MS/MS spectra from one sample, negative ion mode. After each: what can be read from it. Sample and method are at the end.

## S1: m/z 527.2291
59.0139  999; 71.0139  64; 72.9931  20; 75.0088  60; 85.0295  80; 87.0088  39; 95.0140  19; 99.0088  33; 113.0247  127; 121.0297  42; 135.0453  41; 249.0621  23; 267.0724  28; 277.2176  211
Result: Level 4: C29H36O9 | [M-H]-. CE 27.5.
Assigned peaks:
59.0139 C2H3O2-
71.0139 C3H3O2-
75.0088 C2H3O3-
85.0295 C4H5O2-
113.0247 C5H5O3-
121.0297 C7H5O2-
135.0453 C8H7O2-
277.2176 C18H29O2-

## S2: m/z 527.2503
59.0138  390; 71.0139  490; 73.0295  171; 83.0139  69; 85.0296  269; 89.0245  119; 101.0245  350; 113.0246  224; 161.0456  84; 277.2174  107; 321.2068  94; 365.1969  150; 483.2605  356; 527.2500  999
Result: Ion C26H39O11-, likely [M-H]- of C26H40O11; structure open. CE 27.5.
Assigned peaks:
59.0138 C2H3O2-
71.0139 C3H3O2-
73.0295 C3H5O2-
83.0139 C4H3O2-
85.0296 C4H5O2-
89.0245 C3H5O3-
101.0245 C4H5O3-
113.0246 C5H5O3-
161.0456 C6H9O5-
277.2174 C18H29O2-
321.2068 C19H29O4-
365.1969 C20H29O6-
483.2605 C25H39O9- (loss of CO2)
527.2500 precursor

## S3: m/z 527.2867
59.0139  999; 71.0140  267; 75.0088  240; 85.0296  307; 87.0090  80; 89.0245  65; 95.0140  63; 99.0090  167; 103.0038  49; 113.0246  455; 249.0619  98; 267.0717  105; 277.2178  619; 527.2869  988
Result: Ion C27H43O10-, likely [M-H]- of C27H44O10; structure open. CE 27.5.
Possible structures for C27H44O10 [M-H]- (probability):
CCC=CCC=CCC=CCCCCCCCC(=O)OCC(O)COC1OC(C(=O)O)C(O)C(O)C1O (in silico), p=15%
CCC=CCC=CCC=CCCCCCCCC(=O)OCC(CO)OC1OC(C(=O)O)C(O)C(O)C1O (in silico), p=3%
none of these, p=82%
Assigned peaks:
59.0139 C2H3O2-
71.0140 C3H3O2-
75.0088 C2H3O3-
85.0296 C4H5O2-
87.0090 C3H3O3-
89.0245 C3H5O3-
95.0140 C5H3O2-
99.0090 C4H3O3-
103.0038 C3H3O4-
113.0246 C5H5O3-
249.0619 C9H13O8-
267.0717 C9H15O9-
277.2178 C18H29O2-
527.2869 precursor

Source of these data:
Study organism: Scutellaria barbata
Instrument: Q Exactive
Title: Reference metabolome of Scutellaria barbata, several tissues, redundant spectra removed
